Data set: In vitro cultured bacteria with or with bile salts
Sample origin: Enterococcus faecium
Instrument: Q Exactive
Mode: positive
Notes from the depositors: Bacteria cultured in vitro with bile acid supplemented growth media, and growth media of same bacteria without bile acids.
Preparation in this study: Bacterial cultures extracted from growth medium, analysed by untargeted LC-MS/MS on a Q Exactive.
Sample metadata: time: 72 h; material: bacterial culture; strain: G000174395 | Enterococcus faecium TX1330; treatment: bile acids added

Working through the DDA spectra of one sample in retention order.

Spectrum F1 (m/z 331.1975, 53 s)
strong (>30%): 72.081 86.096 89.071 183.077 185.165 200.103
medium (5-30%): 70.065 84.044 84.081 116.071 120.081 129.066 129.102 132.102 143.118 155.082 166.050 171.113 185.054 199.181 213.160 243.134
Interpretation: Ion C14H27N4O5+, likely [M+H]+ of C14H26N4O5; structure open.
Ranked candidates for C14H26N4O5 [M+H]+: Ala-Gln-Ile, CCC(C)C(NC(=O)C(CCC(N)=O)NC(=O)C(C)N)C(=O)O (0.07); Ala-Gln-Leu, CC(C)CC(NC(=O)C(CCC(N)=O)NC(=O)C(C)N)C(=O)O (0.05); not listed (0.88)
Annotated peaks: m/z 70.065 C4H8N+; m/z 72.081 C4H10N+; m/z 84.044 C4H6NO+; m/z 84.081 C5H10N+; m/z 86.096 C5H12N+; m/z 89.071 C3H9N2O+; m/z 116.071 C5H10NO2+; m/z 120.081 C8H10N+; m/z 129.066 C5H9N2O2+; m/z 129.102 C6H13N2O+; m/z 132.102 C6H14NO2+; m/z 143.118 C7H15N2O+; m/z 155.082 C7H11N2O2+; m/z 166.050 C8H8NO3+; m/z 171.113 C8H15N2O2+; m/z 183.077 C8H11N2O3+; m/z 185.165 C10H21N2O+; m/z 199.181 C11H23N2O+; m/z 200.103 C8H14N3O3+; m/z 213.160 C11H21N2O2+; m/z 243.134 C11H19N2O4+ (loss of C3H8N2O)

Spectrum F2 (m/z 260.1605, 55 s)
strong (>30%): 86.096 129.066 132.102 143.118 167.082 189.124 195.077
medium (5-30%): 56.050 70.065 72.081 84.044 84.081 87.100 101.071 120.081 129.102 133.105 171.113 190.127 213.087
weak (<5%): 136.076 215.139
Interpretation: Ion C11H22N3O4+, likely [M+H]+ of C11H21N3O4; structure open.
Ranked candidates for C11H21N3O4 [M+H]+: Ala-Gly-Ile, CCC(C)C(NC(=O)CNC(=O)C(C)N)C(=O)O (0.11); Ala-Gly-Leu, CC(C)CC(NC(=O)CNC(=O)C(C)N)C(=O)O (0.03); not listed (0.86)
Annotated peaks: m/z 56.050 C3H6N+; m/z 70.065 C4H8N+; m/z 72.081 C4H10N+; m/z 84.044 C4H6NO+; m/z 84.081 C5H10N+; m/z 86.096 C5H12N+; m/z 101.071 C4H9N2O+; m/z 120.081 C8H10N+; m/z 129.066 C5H9N2O2+; m/z 129.102 C6H13N2O+; m/z 132.102 C6H14NO2+; m/z 143.118 C7H15N2O+; m/z 167.082 C8H11N2O2+ (loss of C3H11NO2); m/z 171.113 C8H15N2O2+ (loss of C3H7NO2); m/z 189.124 C8H17N2O3+ (loss of C3H5NO); m/z 215.139 C10H19N2O3+ (loss of CH3NO)

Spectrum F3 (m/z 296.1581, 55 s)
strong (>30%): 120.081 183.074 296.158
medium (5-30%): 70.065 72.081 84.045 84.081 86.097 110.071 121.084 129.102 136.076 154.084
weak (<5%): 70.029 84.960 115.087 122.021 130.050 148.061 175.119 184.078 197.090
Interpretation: Ion C12H23N3NaO4+, likely [M+Na]+ of C12H23N3O4; structure open.
Annotated peaks: m/z 70.065 C4H8N+; m/z 72.081 C4H10N+; m/z 84.045 C4H6NO+; m/z 84.081 C5H10N+; m/z 86.097 C5H12N+; m/z 110.071 C5H8N3+; m/z 120.081 C8H10N+; m/z 129.102 C6H13N2O+; m/z 136.076 C8H10NO+; m/z 148.061 C5H10NO4+; m/z 154.084 C6H13NNaO2+; m/z 183.074 C6H12N2NaO3+; m/z 197.090 C7H14N2NaO3+ (loss of C5H9NO); m/z 296.158 C12H23N3NaO4+ (precursor)
